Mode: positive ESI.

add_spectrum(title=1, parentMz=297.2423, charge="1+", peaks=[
    (79.0546, 21.7, "C6H7+"),
    (81.0699, 47.5, "C6H9+"),
    (83.0857, 9.3, "C6H11+"),
    (93.0700, 59.1, "C7H9+"),
    (95.0855, 44.0, "C7H11+"),
    (97.1010, 8.4, "C7H13+"),
    (107.0854, 38.1, "C8H11+"),
    (109.1012, 28.4, "C8H13+"),
    (111.0438, 7.1, "C6H7O2+"),
    (111.0802, 9.4, "C7H11O+"),
    (113.0962, 9.4, "C7H13O+"),
    (119.0853, 8.6, "C9H11+"),
    (121.1011, 100.0),
    (123.1166, 24.5, "C9H15+"),
    (125.0961, 14.1),
    (131.0855, 8.5, "C10H11+"),
    (133.1009, 15.4, "C10H13+"),
    (135.1168, 62.5, "C10H15+"),
    (137.1323, 6.9, "C10H17+"),
    (145.1008, 7.5, "C11H13+"),
    (149.1324, 7.5, "C11H17+"),
    (159.1166, 10.8, "C12H15+"),
    (173.1325, 8.8),
    (205.1947, 62.7, "C15H25+"),
    (215.1788, 20.8, "C16H23+"),
    (233.1901, 17.9, "C16H25O+"),
    (251.1996, 12.7, "C16H27O2+"),
    (256.2628, 8.4)
])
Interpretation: Composition C18H33O3+; not identified further. Estimated probability 1.00. Observed at 7.1 min.

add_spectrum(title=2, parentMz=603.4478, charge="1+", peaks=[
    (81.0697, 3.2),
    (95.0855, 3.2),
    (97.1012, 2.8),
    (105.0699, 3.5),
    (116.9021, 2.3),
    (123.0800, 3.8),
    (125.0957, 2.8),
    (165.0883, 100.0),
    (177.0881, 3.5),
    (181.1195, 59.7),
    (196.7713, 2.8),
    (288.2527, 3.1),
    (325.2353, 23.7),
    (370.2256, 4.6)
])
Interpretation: Unassigned. Observed at 7.1 min.

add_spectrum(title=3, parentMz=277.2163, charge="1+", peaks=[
    (79.0543, 36.0, "C6H7+"),
    (81.0700, 28.9, "C6H9+"),
    (83.0855, 7.1, "C6H11+"),
    (91.0545, 15.9, "C7H7+"),
    (93.0698, 67.6, "C7H9+"),
    (95.0853, 33.3, "C7H11+"),
    (97.0648, 7.6, "C6H9O+"),
    (99.0803, 11.9, "C6H11O+"),
    (105.0698, 19.1, "C8H9+"),
    (107.0855, 53.2, "C8H11+"),
    (109.1010, 17.1, "C8H13+"),
    (119.0855, 12.4, "C9H11+"),
    (121.1011, 38.8),
    (131.0852, 6.1, "C10H11+"),
    (133.1011, 9.8, "C10H13+"),
    (135.1167, 61.2, "C10H15+"),
    (137.0961, 9.9, "C9H13O+"),
    (145.1011, 6.9, "C11H13+"),
    (147.1167, 12.7, "C11H15+"),
    (149.1326, 18.5, "C11H17+"),
    (151.1117, 9.9, "C10H15O+"),
    (159.1169, 6.2, "C12H15+"),
    (161.1317, 6.8, "C12H17+"),
    (163.1479, 6.2, "C12H19+"),
    (179.1431, 18.8, "C12H19O+"),
    (221.1538, 7.0, "C14H21O2+"),
    (259.2059, 8.3, "C18H27O+"),
    (277.2160, 100.0, "precursor")
])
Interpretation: Composition C18H29O2+; not identified further. Estimated probability 1.00. Observed at 7.2 min.

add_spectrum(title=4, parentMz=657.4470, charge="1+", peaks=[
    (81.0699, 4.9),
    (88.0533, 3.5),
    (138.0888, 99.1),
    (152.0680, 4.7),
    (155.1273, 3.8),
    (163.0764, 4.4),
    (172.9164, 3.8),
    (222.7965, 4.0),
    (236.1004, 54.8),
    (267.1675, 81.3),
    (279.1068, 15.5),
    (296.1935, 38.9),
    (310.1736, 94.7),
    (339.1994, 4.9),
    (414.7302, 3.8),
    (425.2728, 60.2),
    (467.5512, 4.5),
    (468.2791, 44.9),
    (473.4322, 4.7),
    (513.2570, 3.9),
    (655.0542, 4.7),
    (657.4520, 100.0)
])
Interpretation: Unassigned. Observed at 7.2 min.

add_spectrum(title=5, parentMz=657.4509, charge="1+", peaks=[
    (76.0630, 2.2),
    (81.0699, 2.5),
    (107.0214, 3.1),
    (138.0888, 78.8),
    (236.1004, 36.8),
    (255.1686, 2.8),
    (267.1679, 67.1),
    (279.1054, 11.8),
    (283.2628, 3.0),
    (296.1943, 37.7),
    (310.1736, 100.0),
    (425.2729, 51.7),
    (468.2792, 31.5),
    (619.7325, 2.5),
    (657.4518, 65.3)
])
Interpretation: Not annotated. Observed at 7.2 min.

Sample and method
Organism listed for the study: Homo sapiens
Mass spectrometer: Q Exactive
Study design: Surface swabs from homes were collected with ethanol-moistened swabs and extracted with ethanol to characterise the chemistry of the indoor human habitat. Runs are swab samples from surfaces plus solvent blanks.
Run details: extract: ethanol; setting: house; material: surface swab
Title: Homechem LCMS data
Keywords: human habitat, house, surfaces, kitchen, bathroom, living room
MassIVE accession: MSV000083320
